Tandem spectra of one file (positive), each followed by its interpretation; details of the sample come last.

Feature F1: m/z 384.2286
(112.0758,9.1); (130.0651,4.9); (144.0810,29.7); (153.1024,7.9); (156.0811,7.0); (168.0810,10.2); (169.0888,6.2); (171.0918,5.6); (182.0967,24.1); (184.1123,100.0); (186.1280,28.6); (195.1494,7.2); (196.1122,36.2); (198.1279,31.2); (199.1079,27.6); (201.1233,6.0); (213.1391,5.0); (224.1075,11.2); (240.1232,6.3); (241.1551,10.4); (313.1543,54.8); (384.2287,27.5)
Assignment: Tentative composition C22H30N3O3+. tR 4.8 min.
Peak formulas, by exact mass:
  112.0758 C6H10NO+
  130.0651 C9H8N+
  144.0810 C10H10N+
  153.1024 C8H13N2O+
  156.0811 C11H10N+
  168.0810 C12H10N+
  171.0918 C11H11N2+
  182.0967 C13H12N+
  184.1123 C13H14N+
  186.1280 C13H16N+
  195.1494 C11H19N2O+
  196.1122 C14H14N+
  198.1279 C14H16N+
  199.1079 C9H15N2O3+
  201.1233 C9H17N2O3+
  213.1391 C14H17N2+
  224.1075 C15H14NO+
  241.1551 C12H21N2O3+
  313.1543 C18H21N2O3+ (C4H9N lost)
  384.2287 C22H30N3O3+ precursor

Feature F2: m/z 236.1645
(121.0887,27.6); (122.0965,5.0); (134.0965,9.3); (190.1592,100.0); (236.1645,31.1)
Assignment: Likely formula C14H21NO2 ([M+H]+, ion C14H22NO2+). Class: Carboxylic acids and derivatives. tR 4.8 min.
Chance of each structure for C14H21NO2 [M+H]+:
  0.11 2-(2,6-dimethylanilino)-4-methylpentanoic acid, Cc1cccc(C)c1NC(CC(C)C)C(=O)O
  0.06 2-(3,5-dimethylanilino)-4-methylpentanoic acid, Cc1cc(C)cc(NC(CC(C)C)C(=O)O)c1
  0.83 none of these
Peak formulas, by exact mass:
  121.0887 C8H11N+•
  122.0965 C8H12N+
  134.0965 C9H12N+
  190.1592 C13H20N+ (CH2O2 lost)
  236.1645 C14H22NO2+ precursor

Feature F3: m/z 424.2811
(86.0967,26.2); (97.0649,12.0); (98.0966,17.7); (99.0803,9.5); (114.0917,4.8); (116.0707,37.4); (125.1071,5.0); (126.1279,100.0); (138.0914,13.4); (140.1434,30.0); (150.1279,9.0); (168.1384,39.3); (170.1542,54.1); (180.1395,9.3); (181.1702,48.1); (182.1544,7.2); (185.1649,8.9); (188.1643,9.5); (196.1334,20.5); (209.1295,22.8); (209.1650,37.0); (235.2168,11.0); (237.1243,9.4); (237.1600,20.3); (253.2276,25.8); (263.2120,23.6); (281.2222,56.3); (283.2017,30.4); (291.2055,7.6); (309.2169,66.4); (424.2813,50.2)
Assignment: Likely formula C22H37N3O5 ([M+H]+, ion C22H38N3O5+). tR 4.9 min.
Peak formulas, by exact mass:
  86.0967 C5H12N+
  97.0649 C6H9O+
  98.0966 C6H12N+
  99.0803 C6H11O+
  114.0917 C6H12NO+
  116.0707 C5H10NO2+
  125.1071 C7H13N2+
  126.1279 C8H16N+
  138.0914 C8H12NO+
  140.1434 C9H18N+
  150.1279 C10H16N+
  168.1384 C10H18NO+
  170.1542 C10H20NO+
  181.1702 C11H21N2+
  182.1544 C11H20NO+
  185.1649 C10H21N2O+
  188.1643 C10H22NO2+
  196.1334 C11H18NO2+
  209.1295 C11H17N2O2+
  209.1650 C12H21N2O+
  235.2168 C15H27N2+
  237.1243 C12H17N2O3+
  237.1600 C13H21N2O2+
  253.2276 C15H29N2O+
  263.2120 C16H27N2O+
  281.2222 C16H29N2O2+
  283.2017 C15H27N2O3+
  291.2055 C17H27N2O2+
  309.2169 C17H29N2O3+
  424.2813 C22H38N3O5+ precursor

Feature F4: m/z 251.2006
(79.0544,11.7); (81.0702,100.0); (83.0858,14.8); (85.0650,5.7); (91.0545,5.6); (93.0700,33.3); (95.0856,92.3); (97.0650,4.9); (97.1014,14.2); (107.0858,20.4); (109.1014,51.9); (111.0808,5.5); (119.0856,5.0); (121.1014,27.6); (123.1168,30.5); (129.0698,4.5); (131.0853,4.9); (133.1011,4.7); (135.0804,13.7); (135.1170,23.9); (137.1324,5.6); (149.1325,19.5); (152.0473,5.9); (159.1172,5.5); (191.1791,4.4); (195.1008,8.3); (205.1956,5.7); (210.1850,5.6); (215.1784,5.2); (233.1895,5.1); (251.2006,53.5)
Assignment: Ion formula C16H27O2+; adduct and structure open. tR 4.9 min.
Peak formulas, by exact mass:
  79.0544 C6H7+
  81.0702 C6H9+
  83.0858 C6H11+
  85.0650 C5H9O+
  91.0545 C7H7+
  93.0700 C7H9+
  95.0856 C7H11+
  97.0650 C6H9O+
  97.1014 C7H13+
  107.0858 C8H11+
  109.1014 C8H13+
  111.0808 C7H11O+
  119.0856 C9H11+
  121.1014 C9H13+
  123.1168 C9H15+
  129.0698 C10H9+
  131.0853 C10H11+
  133.1011 C10H13+
  135.0804 C9H11O+
  135.1170 C10H15+
  137.1324 C10H17+
  149.1325 C11H17+
  191.1791 C14H23+ (C2H4O2 lost)
  205.1956 C15H25+ (CH2O2 lost)
  233.1895 C16H25O+ (H2O lost)
  251.2006 C16H27O2+ precursor

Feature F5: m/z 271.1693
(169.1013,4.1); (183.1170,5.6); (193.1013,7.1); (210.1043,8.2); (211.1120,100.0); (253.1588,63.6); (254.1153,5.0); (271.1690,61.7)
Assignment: Ion formula C18H23O2+; adduct and structure open. tR 4.9 min.
Peak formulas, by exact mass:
  169.1013 C13H13+
  183.1170 C14H15+ (C4H8O2 lost)
  193.1013 C15H13+ (C3H10O2 lost)
  211.1120 C15H15O+ (C3H8O lost)
  253.1588 C18H21O+ (H2O lost)
  271.1690 C18H23O2+ precursor

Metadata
Organism: Amycolatopsis
Mass spectrometer: Q-Exactive
Study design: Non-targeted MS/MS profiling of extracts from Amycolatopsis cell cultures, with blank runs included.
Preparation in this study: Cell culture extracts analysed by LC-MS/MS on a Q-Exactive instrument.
This injection: material: cell culture extract; method: Q-Exactive LC-MS/MS
Title: Amycolatopsis Extracts
